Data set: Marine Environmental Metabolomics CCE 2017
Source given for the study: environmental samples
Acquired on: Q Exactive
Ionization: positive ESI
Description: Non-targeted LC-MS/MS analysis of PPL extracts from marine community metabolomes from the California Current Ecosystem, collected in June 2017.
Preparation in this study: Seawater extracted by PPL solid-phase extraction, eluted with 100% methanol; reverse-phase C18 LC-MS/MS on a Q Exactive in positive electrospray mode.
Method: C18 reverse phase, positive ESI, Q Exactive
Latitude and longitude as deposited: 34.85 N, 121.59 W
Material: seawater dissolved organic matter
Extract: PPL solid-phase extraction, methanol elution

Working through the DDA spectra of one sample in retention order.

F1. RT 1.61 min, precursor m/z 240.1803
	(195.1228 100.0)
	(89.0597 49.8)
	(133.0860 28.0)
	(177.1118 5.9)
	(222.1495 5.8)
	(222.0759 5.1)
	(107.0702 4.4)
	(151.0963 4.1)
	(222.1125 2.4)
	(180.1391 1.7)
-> Likely formula C10H22O5 ([M+NH4]+, ion C10H26NO5+). Class: Organooxygen compounds. (p = 0.94).
Peak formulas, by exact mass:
89.0597 = C4H9O2+
107.0702 = C4H11O3+
151.0963 = C6H15O4+
177.1118 = C8H17O4+
195.1228 = C8H19O5+
Structure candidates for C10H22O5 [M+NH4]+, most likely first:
3,6,9,12-Tetraoxatetradecan-1-ol, CCOCCOCCOCCOCCO: 0.43
not listed: 0.57

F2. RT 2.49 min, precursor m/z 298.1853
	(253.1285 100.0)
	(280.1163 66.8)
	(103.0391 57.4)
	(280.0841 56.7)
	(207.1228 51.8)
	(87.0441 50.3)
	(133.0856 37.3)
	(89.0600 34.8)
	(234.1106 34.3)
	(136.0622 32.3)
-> Ion formula C12H28NO7+; adduct and structure open. (p = 0.96).
Peak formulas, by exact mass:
87.0441 = C4H7O2+
89.0600 = C4H9O2+
103.0391 = C4H7O3+
133.0856 = C6H13O3+
207.1228 = C9H19O5+
253.1285 = C10H21O7+

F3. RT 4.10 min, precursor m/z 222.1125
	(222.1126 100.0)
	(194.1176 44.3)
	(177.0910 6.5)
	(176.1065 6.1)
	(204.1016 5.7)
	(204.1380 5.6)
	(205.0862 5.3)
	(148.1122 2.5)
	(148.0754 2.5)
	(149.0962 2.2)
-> Ion formula C12H16NO3+; adduct and structure open. (p = 1.00).
Peak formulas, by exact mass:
148.0754 = C9H10NO+
148.1122 = C10H14N+
149.0962 = C10H13O+
176.1065 = C11H14NO+
177.0910 = C11H13O2+
194.1176 = C11H16NO2+
204.1016 = C12H14NO2+
205.0862 = C12H13O3+
222.1126 = C12H16NO3+ precursor

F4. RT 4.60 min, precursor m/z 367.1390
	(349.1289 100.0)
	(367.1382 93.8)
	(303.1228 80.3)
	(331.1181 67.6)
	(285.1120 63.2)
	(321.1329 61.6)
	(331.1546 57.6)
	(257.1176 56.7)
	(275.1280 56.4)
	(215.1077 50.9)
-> Likely formula C18H22O8 ([M+H]+, ion C18H23O8+). (p = 0.90).
Peak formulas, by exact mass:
215.1077 = C14H15O2+
257.1176 = C16H17O3+
275.1280 = C16H19O4+
285.1120 = C17H17O4+
303.1228 = C17H19O5+
321.1329 = C17H21O6+
331.1181 = C18H19O6+
349.1289 = C18H21O7+
367.1382 = C18H23O8+ precursor

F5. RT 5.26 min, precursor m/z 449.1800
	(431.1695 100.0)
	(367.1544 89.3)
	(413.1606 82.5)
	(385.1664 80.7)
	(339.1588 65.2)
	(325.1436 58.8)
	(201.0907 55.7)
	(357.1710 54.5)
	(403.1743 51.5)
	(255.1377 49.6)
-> Likely formula C23H28O9 ([M+H]+, ion C23H29O9+). (p = 0.79).
Peak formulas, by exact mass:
201.0907 = C13H13O2+
255.1377 = C17H19O2+
325.1436 = C20H21O4+
339.1588 = C21H23O4+
357.1710 = C21H25O5+
367.1544 = C22H23O5+
403.1743 = C22H27O7+
413.1606 = C23H25O7+
431.1695 = C23H27O8+

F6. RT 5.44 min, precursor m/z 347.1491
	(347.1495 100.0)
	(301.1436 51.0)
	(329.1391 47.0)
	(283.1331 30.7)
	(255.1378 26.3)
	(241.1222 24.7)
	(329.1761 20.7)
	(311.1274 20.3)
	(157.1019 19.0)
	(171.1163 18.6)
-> Ion formula C19H23O6+; adduct and structure open. (p = 1.00).
Peak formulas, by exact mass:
157.1019 = C12H13+
171.1163 = C13H15+
241.1222 = C16H17O2+
255.1378 = C17H19O2+
283.1331 = C18H19O3+
301.1436 = C18H21O4+
311.1274 = C19H19O4+
329.1391 = C19H21O5+
347.1495 = C19H23O6+ precursor

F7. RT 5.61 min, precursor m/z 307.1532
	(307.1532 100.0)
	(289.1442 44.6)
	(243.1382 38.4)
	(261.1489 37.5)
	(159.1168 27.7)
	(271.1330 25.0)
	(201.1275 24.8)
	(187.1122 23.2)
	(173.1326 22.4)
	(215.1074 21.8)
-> Ion formula C17H23O5+; adduct and structure open. (p = 1.00).
Peak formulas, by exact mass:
159.1168 = C12H15+
173.1326 = C13H17+
187.1122 = C13H15O+
201.1275 = C14H17O+
215.1074 = C14H15O2+
243.1382 = C16H19O2+
261.1489 = C16H21O3+
271.1330 = C17H19O3+
289.1442 = C17H21O4+
307.1532 = C17H23O5+ precursor

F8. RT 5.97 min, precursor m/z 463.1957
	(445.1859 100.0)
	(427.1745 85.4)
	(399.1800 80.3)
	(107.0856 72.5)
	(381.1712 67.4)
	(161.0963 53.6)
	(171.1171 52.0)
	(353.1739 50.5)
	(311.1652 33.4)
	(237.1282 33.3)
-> Ion formula C24H31O9+; adduct and structure open. (p = 0.98).
Peak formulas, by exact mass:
107.0856 = C8H11+
161.0963 = C11H13O+
171.1171 = C13H15+
237.1282 = C17H17O+
311.1652 = C20H23O3+
353.1739 = C22H25O4+
399.1800 = C23H27O6+
427.1745 = C24H27O7+
445.1859 = C24H29O8+

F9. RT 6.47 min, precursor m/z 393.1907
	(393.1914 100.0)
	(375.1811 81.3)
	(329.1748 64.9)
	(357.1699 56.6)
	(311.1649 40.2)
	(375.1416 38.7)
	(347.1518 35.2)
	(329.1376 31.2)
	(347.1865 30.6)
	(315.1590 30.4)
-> Likely formula C21H28O7 ([M+H]+, ion C21H29O7+). Class: Prenol lipids. (p = 0.88).
Peak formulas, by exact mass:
311.1649 = C20H23O3+
315.1590 = C19H23O4+
329.1376 = C19H21O5+
329.1748 = C20H25O4+
347.1865 = C20H27O5+
357.1699 = C21H25O5+
375.1811 = C21H27O6+
393.1914 = C21H29O7+ precursor

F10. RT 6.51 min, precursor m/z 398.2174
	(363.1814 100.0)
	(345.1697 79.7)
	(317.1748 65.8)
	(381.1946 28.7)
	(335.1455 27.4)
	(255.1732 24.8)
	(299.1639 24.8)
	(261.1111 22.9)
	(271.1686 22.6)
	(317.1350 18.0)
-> Likely formula C20H28O7 ([M+NH4]+, ion C20H32NO7+). (p = 0.98).
Peak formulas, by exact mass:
271.1686 = C18H23O2+
299.1639 = C19H23O3+
317.1748 = C19H25O4+
345.1697 = C20H25O5+
363.1814 = C20H27O6+

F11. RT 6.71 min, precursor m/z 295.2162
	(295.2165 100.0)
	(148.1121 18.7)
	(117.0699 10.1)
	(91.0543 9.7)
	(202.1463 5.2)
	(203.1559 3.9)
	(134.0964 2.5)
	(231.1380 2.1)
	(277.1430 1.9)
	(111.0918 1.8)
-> Ion formula C20H27N2+; adduct and structure open. Class: Organonitrogen compounds. (p = 1.00).
Peak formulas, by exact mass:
91.0543 = C7H7+
111.0918 = C6H11N2+
117.0699 = C9H9+
134.0964 = C9H12N+
148.1121 = C10H14N+
202.1463 = C13H18N2+•
295.2165 = C20H27N2+ precursor

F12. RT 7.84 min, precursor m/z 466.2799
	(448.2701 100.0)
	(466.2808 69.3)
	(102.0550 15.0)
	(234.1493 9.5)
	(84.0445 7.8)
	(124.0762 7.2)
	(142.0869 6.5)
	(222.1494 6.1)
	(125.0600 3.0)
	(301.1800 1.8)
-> Likely formula C25H39NO7 ([M+H]+, ion C25H40NO7+). (p = 0.72).
Peak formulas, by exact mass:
84.0445 = C4H6NO+
102.0550 = C4H8NO2+
124.0762 = C7H10NO+
142.0869 = C7H12NO2+
222.1494 = C13H20NO2+
234.1493 = C14H20NO2+
448.2701 = C25H38NO6+
466.2808 = C25H40NO7+ precursor

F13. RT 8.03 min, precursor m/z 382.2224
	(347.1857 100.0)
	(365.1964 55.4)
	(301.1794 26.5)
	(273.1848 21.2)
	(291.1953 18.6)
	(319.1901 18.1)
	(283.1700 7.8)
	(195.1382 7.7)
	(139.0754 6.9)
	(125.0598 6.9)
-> Likely formula C20H28O6 ([M+NH4]+, ion C20H32NO6+). (p = 0.99).
Peak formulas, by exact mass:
125.0598 = C7H9O2+
139.0754 = C8H11O2+
195.1382 = C12H19O2+
273.1848 = C18H25O2+
283.1700 = C19H23O2+
291.1953 = C18H27O3+
301.1794 = C19H25O3+
319.1901 = C19H27O4+
347.1857 = C20H27O5+
365.1964 = C20H29O6+

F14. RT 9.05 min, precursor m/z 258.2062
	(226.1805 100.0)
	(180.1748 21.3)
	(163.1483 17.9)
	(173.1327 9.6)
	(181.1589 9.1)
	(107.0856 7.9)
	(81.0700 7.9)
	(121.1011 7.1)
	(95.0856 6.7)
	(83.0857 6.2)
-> Ion formula C14H28NO3+; adduct and structure open. Class: Fatty Acyls. (p = 1.00).
Peak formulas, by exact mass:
81.0700 = C6H9+
83.0857 = C6H11+
95.0856 = C7H11+
107.0856 = C8H11+
121.1011 = C9H13+
163.1483 = C12H19+
173.1327 = C13H17+
180.1748 = C12H22N+
181.1589 = C12H21O+
226.1805 = C13H24NO2+

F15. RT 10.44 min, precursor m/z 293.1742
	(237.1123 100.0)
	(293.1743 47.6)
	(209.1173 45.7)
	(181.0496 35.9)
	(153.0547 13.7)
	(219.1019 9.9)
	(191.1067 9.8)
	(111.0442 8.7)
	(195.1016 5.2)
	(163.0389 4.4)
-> Ion formula C17H25O4+; adduct and structure open. (p = 0.99).
Peak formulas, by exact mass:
111.0442 = C6H7O2+
153.0547 = C8H9O3+
163.0389 = C9H7O3+
181.0496 = C9H9O4+
191.1067 = C12H15O2+
195.1016 = C11H15O3+
209.1173 = C12H17O3+
219.1019 = C13H15O3+
237.1123 = C13H17O4+
293.1743 = C17H25O4+ precursor

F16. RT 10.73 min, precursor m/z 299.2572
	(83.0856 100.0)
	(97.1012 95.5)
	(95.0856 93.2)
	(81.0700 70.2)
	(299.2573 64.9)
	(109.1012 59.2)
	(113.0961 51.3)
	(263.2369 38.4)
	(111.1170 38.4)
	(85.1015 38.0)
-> Ion formula C18H35O3+; adduct and structure open. (p = 1.00).
Peak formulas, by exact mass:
81.0700 = C6H9+
83.0856 = C6H11+
85.1015 = C6H13+
95.0856 = C7H11+
97.1012 = C7H13+
109.1012 = C8H13+
111.1170 = C8H15+
113.0961 = C7H13O+
263.2369 = C18H31O+
299.2573 = C18H35O3+ precursor
